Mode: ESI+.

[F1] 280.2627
95.086 [100] <C7H11+>
81.070 [89] <C6H9+>
109.101 [63] <C8H13+>
245.226 [56] <C18H29+ loss of H2O + NH3>
280.263 [52] <precursor>
83.086 [48] <C6H11+>
263.236 [46] <C18H31O+ loss of NH3>
97.101 [37] <C7H13+>
123.117 [33] <C9H15+>
133.101 [32] <C10H13+>
119.086 [31] <C9H11+>
112.076 [29] <C6H10NO+>
121.101 [28] <C9H13+>
135.117 [26] <C10H15+>
Result: Ion formula C18H34NO+; adduct and structure open. Confidence 0.99. RT 696 s.

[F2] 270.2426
85.101 [100] <C6H13+>
113.096 [100] <C7H13O+>
95.085 [76] <C7H11+>
217.196 [67] <C16H25+ loss of 2 H2O + NH3>
270.243 [66] <precursor>
225.160 [64]
97.101 [55] <C7H13+>
81.070 [51] <C6H9+>
109.101 [46] <C8H13+>
83.086 [39] <C6H11+>
235.206 [39] <C16H27O+ loss of H2O + NH3>
123.117 [38] <C9H15+>
111.117 [36] <C8H15+>
121.101 [34] <C9H13+>
Result: Ion formula C16H32NO2+; adduct and structure open. Confidence 0.99. RT 667 s.

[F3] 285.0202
156.011 [100] <C6H6NO2S+>
108.044 [35] <C6H6NO+>
285.020 [21] <precursor>
92.049 [14] <C6H6N+>
130.017 [9] <C4H5ClN3+>
Result: [M+H]+ of Sulfachloropyridazine (C10H9ClN4O2S); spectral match. Nc1ccc(S(=O)(=O)Nc2ccc(Cl)nn2)cc1. (Benzene and substituted derivatives). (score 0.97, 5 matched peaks). RT 694 s.

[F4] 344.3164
97.101 [100] <C7H13+>
95.085 [91] <C7H11+>
83.086 [89] <C6H11+>
81.070 [84] <C6H9+>
291.267 [69] <C20H35O+ loss of 2 H2O + NH3>
109.101 [61] <C8H13+>
308.294 [52] <C20H38NO+ loss of 2 H2O>
273.257 [49] <C20H33+ loss of H9NO3>
111.117 [45] <C8H15+>
326.304 [40] <C20H40NO2+ loss of H2O>
133.101 [35] <C10H13+>
121.101 [34] <C9H13+>
123.117 [34] <C9H15+>
184.074 [30]
Result: Ion formula C20H42NO3+; adduct and structure open. Confidence 0.99. RT 674 s.

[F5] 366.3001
331.262 [100] <C22H35O2+ loss of H2O + NH3>
137.060 [92] <C8H9O2+>
348.290 [84] <C22H38NO2+ loss of H2O>
81.070 [63] <C6H9+>
109.065 [61] <C7H9O+>
349.274 [58] <C22H37O3+ loss of NH3>
95.085 [56] <C7H11+>
121.101 [40] <C9H13+>
109.101 [36] <C8H13+>
119.086 [33] <C9H11+>
93.070 [29] <C7H9+>
302.220 [29]
107.085 [28] <C8H11+>
313.251 [27] <C22H33O+ loss of 2 H2O + NH3>
Result: Ion formula C22H40NO3+; adduct and structure open. Confidence 1.00. RT 658 s.

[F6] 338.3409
338.341 [100] <precursor>
97.101 [67] <C7H13+>
83.086 [62] <C6H11+>
95.085 [53] <C7H11+>
321.242 [50]
81.070 [43] <C6H9+>
109.101 [42] <C8H13+>
321.314 [38] <C22H41O+ loss of NH3>
303.304 [37] <C22H39+ loss of H2O + NH3>
135.117 [36] <C10H15+>
303.231 [36]
149.133 [34] <C11H17+>
111.117 [33] <C8H15+>
121.101 [30] <C9H13+>
Result: [M+H]+ of C22H43NO. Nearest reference: FA 22:1 amide; the fit is partial. Compound class: fatty acid amide. RT 682 s.

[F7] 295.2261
277.216 [100] <C18H29O2+ loss of H2O>
295.225 [72] <precursor>
165.018 [48]
95.086 [26] <C7H11+>
221.117 [23]
95.049 [23] <C6H7O+>
193.122 [23] <C12H17O2+>
81.070 [22] <C6H9+>
93.070 [18] <C7H9+>
121.101 [16] <C9H13+>
107.086 [15] <C8H11+>
109.101 [14] <C8H13+>
109.065 [14] <C7H9O+>
135.117 [12] <C10H15+>
Result: Ion formula C18H31O3+; adduct and structure open. Confidence 0.99. RT 660 s.

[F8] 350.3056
333.278 [100] <C22H37O2+ loss of NH3>
95.085 [71] <C7H11+>
121.101 [69] <C9H13+>
81.070 [66] <C6H9+>
135.117 [46] <C10H15+>
93.070 [45] <C7H9+>
107.085 [44] <C8H11+>
315.268 [43] <C22H35O+ loss of H2O + NH3>
249.221 [36] <C17H29O+>
109.101 [36] <C8H13+>
85.065 [35] <C5H9O+>
133.101 [34] <C10H13+>
149.133 [33] <C11H17+>
99.080 [24] <C6H11O+>
Result: Ion formula C22H40NO2+; adduct and structure open. Confidence 1.00. RT 674 s.

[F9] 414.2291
119.086 [100] <C9H11+>
135.080 [11] <C9H11O+>
111.044 [11] <C6H7O2+>
133.065 [10] <C9H9O+>
263.128 [10] <C15H19O4+>
83.049 [6] <C5H7O+>
107.085 [5] <C8H11+>
134.068 [4]
Result: Ion formula C24H32NO5+; adduct and structure open. Confidence 0.96. RT 683 s.

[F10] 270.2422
95.086 [100] <C7H11+>
81.070 [86] <C6H9+>
109.101 [62] <C8H13+>
217.195 [59] <C16H25+ loss of 2 H2O + NH3>
235.206 [49] <C16H27O+ loss of H2O + NH3>
123.117 [45] <C9H15+>
97.101 [32] <C7H13+>
270.243 [31] <precursor>
207.211 [30] <C15H27+ loss of CH5NO2>
253.216 [30] <C16H29O2+ loss of NH3>
141.127 [29] <C9H17O+>
83.086 [28] <C6H11+>
111.117 [23] <C8H15+>
137.133 [23] <C10H17+>
Result: Ion formula C16H32NO2+; adduct and structure open. Confidence 0.99. RT 677 s.

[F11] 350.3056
333.278 [100] <C22H37O2+ loss of NH3>
95.086 [87] <C7H11+>
81.070 [84] <C6H9+>
121.101 [71] <C9H13+>
93.070 [58] <C7H9+>
315.268 [58] <C22H35O+ loss of H2O + NH3>
107.085 [49] <C8H11+>
109.101 [48] <C8H13+>
135.117 [47] <C10H15+>
79.054 [29] <C6H7+>
133.101 [27] <C10H13+>
184.133 [26] <C10H18NO2+>
119.086 [25] <C9H11+>
170.118 [24] <C9H16NO2+>
Result: Ion formula C22H40NO2+; adduct and structure open. Confidence 1.00. RT 686 s.

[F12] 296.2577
279.231 [100] <C18H31O2+ loss of NH3>
95.086 [97] <C7H11+>
81.070 [67] <C6H9+>
109.101 [50] <C8H13+>
296.258 [28] <precursor>
113.096 [27] <C7H13O+>
123.117 [23] <C9H15+>
261.221 [22] <C18H29O+ loss of H2O + NH3>
85.101 [21] <C6H13+>
121.101 [19] <C9H13+>
83.086 [17] <C6H11+>
133.101 [16] <C10H13+>
135.117 [14] <C10H15+>
149.132 [14] <C11H17+>
Result: Ion formula C18H34NO2+; adduct and structure open. Confidence 1.00. RT 692 s.

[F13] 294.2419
170.118 [100] <C9H16NO2+>
277.216 [99] <C18H29O2+ loss of NH3>
151.112 [41] <C10H15O+>
107.085 [40] <C8H11+>
93.070 [33] <C7H9+>
95.049 [28] <C6H7O+>
81.070 [26] <C6H9+>
125.096 [25] <C8H13O+>
79.054 [22] <C6H7+>
135.080 [21] <C9H11O+>
133.101 [21] <C10H13+>
161.132 [20] <C12H17+>
153.091 [19] <C9H13O2+>
147.117 [18] <C11H15+>
Result: Ion formula C18H32NO2+; adduct and structure open. Confidence 0.98. RT 685 s.

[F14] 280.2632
95.085 [100] <C7H11+>
81.070 [92] <C6H9+>
109.101 [75] <C8H13+>
245.226 [72] <C18H29+ loss of H2O + NH3>
263.237 [67] <C18H31O+ loss of NH3>
83.086 [56] <C6H11+>
280.263 [48] <precursor>
97.101 [43] <C7H13+>
133.101 [38] <C10H13+>
123.117 [35] <C9H15+>
119.086 [30] <C9H11+>
147.117 [30] <C11H15+>
107.086 [27] <C8H11+>
121.101 [27] <C9H13+>
Result: Ion formula C18H34NO+; adduct and structure open. Class: Fatty Acyls. Confidence 0.99. RT 678 s.

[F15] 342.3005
307.262 [100] <C20H35O2+ loss of H2O + NH3>
81.070 [71] <C6H9+>
95.085 [61] <C7H11+>
186.149 [60] <C10H20NO2+>
324.290 [41] <C20H38NO2+ loss of H2O>
201.148 [36] <C11H21O3+>
109.101 [33] <C8H13+>
187.133 [32] <C10H19O3+>
123.117 [32] <C9H15+>
289.251 [30] <C20H33O+ loss of 2 H2O + NH3>
141.127 [29] <C9H17O+>
133.101 [28] <C10H13+>
121.101 [28] <C9H13+>
83.086 [22] <C6H11+>
Result: Ion formula C20H40NO3+; adduct and structure open. Confidence 1.00. RT 682 s.

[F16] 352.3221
95.086 [100] <C7H11+>
81.070 [72] <C6H9+>
335.294 [55] <C22H39O2+ loss of NH3>
317.284 [55] <C22H37O+ loss of H2O + NH3>
109.101 [53] <C8H13+>
123.117 [33] <C9H15+>
184.073 [32]
121.101 [29] <C9H13+>
135.117 [25] <C10H15+>
107.086 [22] <C8H11+>
93.070 [21] <C7H9+>
97.101 [20] <C7H13+>
83.086 [19] <C6H11+>
264.268 [17] <C18H34N+ loss of C4H8O2>
Result: The ion is best explained as C22H42NO2+. RT 660 s.

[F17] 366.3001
331.263 [100] <C22H35O2+ loss of H2O + NH3>
366.298 [70] <precursor>
109.101 [66] <C8H13+>
349.274 [33] <C22H37O3+ loss of NH3>
313.252 [31] <C22H33O+ loss of 2 H2O + NH3>
95.085 [26] <C7H11+>
81.070 [25] <C6H9+>
121.101 [19] <C9H13+>
133.101 [16] <C10H13+>
93.070 [15] <C7H9+>
107.086 [15] <C8H11+>
303.268 [15]
131.086 [14]
147.117 [14] <C11H15+>
Result: Level 3: related to the [M+NH4]+ ion of Oxandrolone, CC12COC(=O)CC1CCC1C2CCC2(C)C1CCC2(C)O, with +C3H6 (+42.0470 Da). That gives C22H36O3 ([M+NH4]+). The formula is firmer than the structure. RT 664 s.

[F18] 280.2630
95.085 [100] <C7H11+>
81.070 [93] <C6H9+>
109.101 [68] <C8H13+>
245.226 [60] <C18H29+ loss of H2O + NH3>
263.237 [59] <C18H31O+ loss of NH3>
83.086 [52] <C6H11+>
97.101 [38] <C7H13+>
280.263 [36] <precursor>
133.101 [36] <C10H13+>
123.117 [35] <C9H15+>
121.101 [28] <C9H13+>
147.117 [28] <C11H15+>
119.085 [26] <C9H11+>
93.070 [25] <C7H9+>
Result: Ion formula C18H34NO+; adduct and structure open. Class: Fatty Acyls. Confidence 0.99. RT 690 s.

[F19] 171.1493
171.149 [100] <precursor>
89.071 [81] <C3H9N2O+ loss of C6H10>
88.953 [19]
83.086 [14] <C6H11+ loss of C3H8N2O>
106.963 [4]
Result: Ion C9H19N2O+, likely [M+H]+ of C9H18N2O; structure open. Confidence 0.92. RT 655 s.
Ranked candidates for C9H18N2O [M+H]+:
  2-amino-N-cyclohexylpropanamide, CC(N)C(=O)NC1CCCCC1: 0.08
  2-(methylamino)-N-(1-methylcyclopentyl)acetamide, CNCC(=O)NC1(C)CCCC1: 0.04
  1-Cyclohexyl-3-ethylurea, CCNC(=O)NC1CCCCC1: 0.04
  something else: 0.84

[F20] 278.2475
95.086 [100] <C7H11+>
81.070 [94] <C6H9+>
261.221 [71] <C18H29O+ loss of NH3>
109.101 [52] <C8H13+>
243.210 [48] <C18H27+ loss of H2O + NH3>
121.101 [36] <C9H13+>
278.247 [35] <precursor>
135.117 [34] <C10H15+>
123.117 [34] <C9H15+>
93.070 [31] <C7H9+>
149.133 [30] <C11H17+>
107.086 [26] <C8H11+>
163.148 [22] <C12H19+>
177.164 [21] <C13H21+>
Result: Ion formula C18H32NO+; adduct and structure open. Confidence 0.96. RT 654 s.

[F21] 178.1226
178.122 [100] <precursor>
119.049 [46] <C8H7O+ loss of C3H9N>
91.054 [14] <C7H7+ loss of C4H9NO>
88.021 [6]
Result: Ion formula C11H16NO+; adduct and structure open. Confidence 1.00. RT 663 s.
Ranked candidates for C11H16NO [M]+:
  trimethyl(phenacyl)azanium, C[N+](C)(C)CC(=O)c1ccccc1: 0.31
  something else: 0.69

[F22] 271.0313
156.011 [100] <C6H6NO2S+>
108.044 [36] <C6H6NO+>
92.049 [16] <C6H6N+>
271.031 [15] <precursor>
116.028 [9] <C3H6N3S+>
Result: [M+H]+ of sulfamethizole (C9H10N4O2S2); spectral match. Cc1nnc(NS(=O)(=O)c2ccc(N)cc2)s1. Compound class: Benzene and substituted derivatives. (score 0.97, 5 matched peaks). RT 681 s.

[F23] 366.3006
331.263 [100] <C22H35O2+ loss of H2O + NH3>
109.101 [40] <C8H13+>
95.086 [35] <C7H11+>
349.274 [27] <C22H37O3+ loss of NH3>
81.070 [23] <C6H9+>
121.101 [21] <C9H13+>
313.252 [20] <C22H33O+ loss of 2 H2O + NH3>
366.300 [17] <precursor>
107.086 [17] <C8H11+>
175.148 [16] <C13H19+>
147.117 [16] <C11H15+>
135.117 [16] <C10H15+>
131.085 [15] <C10H11+>
348.290 [15] <C22H38NO2+ loss of H2O>
Result: Ion formula C22H40NO3+; adduct and structure open. Confidence 1.00. RT 670 s.

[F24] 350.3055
333.278 [100] <C22H37O2+ loss of NH3>
95.085 [65] <C7H11+>
81.070 [59] <C6H9+>
121.101 [59] <C9H13+>
135.117 [52] <C10H15+>
93.070 [44] <C7H9+>
315.268 [43] <C22H35O+ loss of H2O + NH3>
235.206 [38] <C16H27O+>
107.085 [36] <C8H11+>
109.101 [36] <C8H13+>
99.080 [35] <C6H11O+>
149.133 [32] <C11H17+>
133.101 [27] <C10H13+>
350.305 [24] <precursor>
Result: Ion formula C22H40NO2+; adduct and structure open. Confidence 1.00. RT 680 s.

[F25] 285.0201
156.011 [100] <C6H6NO2S+>
108.044 [38] <C6H6NO+>
285.020 [19] <precursor>
92.049 [16] <C6H6N+>
130.017 [8] <C4H5ClN3+>
113.023 [5]
Result: [M+H]+ of Sulfachloropyridazine (C10H9ClN4O2S); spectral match. Nc1ccc(S(=O)(=O)Nc2ccc(Cl)nn2)cc1. Compound class: Benzene and substituted derivatives. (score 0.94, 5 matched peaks). RT 678 s.

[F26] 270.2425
95.086 [100] <C7H11+>
99.080 [90] <C6H11O+>
81.070 [87] <C6H9+>
217.195 [84] <C16H25+ loss of 2 H2O + NH3>
83.086 [82] <C6H11+>
97.101 [79] <C7H13+>
270.242 [67] <precursor>
109.101 [66] <C8H13+>
121.101 [57] <C9H13+>
235.206 [51] <C16H27O+ loss of H2O + NH3>
135.117 [49] <C10H15+>
85.065 [48] <C5H9O+>
123.117 [47] <C9H15+>
111.117 [47] <C8H15+>
Result: Ion formula C16H32NO2+; adduct and structure open. Confidence 0.99. RT 661 s.

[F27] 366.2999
331.263 [100] <C22H35O2+ loss of H2O + NH3>
366.298 [71] <precursor>
349.274 [63] <C22H37O3+ loss of NH3>
95.085 [60] <C7H11+>
81.070 [41] <C6H9+>
348.291 [39] <C22H38NO2+ loss of H2O>
275.236 [37] <C19H31O+ loss of C3H9NO2>
109.101 [34] <C8H13+>
121.101 [31] <C9H13+>
93.070 [29] <C7H9+>
189.164 [28] <C14H21+>
135.117 [28] <C10H15+>
147.117 [24] <C11H15+>
107.086 [22] <C8H11+>
Result: Ion formula C22H40NO3+; adduct and structure open. Confidence 1.00. RT 676 s.

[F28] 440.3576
89.060 [100] <C4H9O2+>
133.086 [65] <C6H13O3+>
87.044 [63] <C4H7O2+>
119.086 [57] <C9H11+>
283.175 [54] <C12H27O7+>
85.101 [21] <C6H13+>
177.112 [19] <C8H17O4+>
423.332 [13] <C22H47O7+ loss of NH3>
404.276 [9]
333.280 [8]
121.101 [8] <C9H13+>
95.086 [7] <C7H11+>
93.070 [5] <C7H9+>
81.070 [4] <C6H9+>
Result: Ion C22H50NO7+, likely [M+NH4]+ of C22H46O7; structure open. Class: Organooxygen compounds. Confidence 0.95. RT 685 s.
Ranked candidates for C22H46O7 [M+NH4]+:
  CCCCCCCCCCOCCOCCOCCOCCOCCOCCO: 0.47
  CC(C)CCCCCCCOCCOCCOCCOCCOCCOCCO: 0.04
  something else: 0.49

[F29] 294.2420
277.216 [100] <C18H29O2+ loss of NH3>
151.112 [53] <C10H15O+>
170.118 [49] <C9H16NO2+>
93.070 [41] <C7H9+>
81.070 [39] <C6H9+>
125.096 [38] <C8H13O+>
107.086 [37] <C8H11+>
95.085 [33] <C7H11+>
121.101 [26] <C9H13+>
133.101 [26] <C10H13+>
259.204 [26] <C18H27O+ loss of H2O + NH3>
79.054 [25] <C6H7+>
294.245 [25] <precursor>
109.101 [25] <C8H13+>
Result: Ion formula C18H32NO2+; adduct and structure open. Confidence 0.99. RT 676 s.

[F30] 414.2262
119.086 [100] <C9H11+>
135.080 [12] <C9H11O+>
111.044 [11] <C6H7O2+>
263.128 [9] <C15H19O4+>
83.049 [6] <C5H7O+>
107.086 [5] <C8H11+>
Result: Ion formula C24H32NO5+; adduct and structure open. Confidence 0.96. RT 686 s.
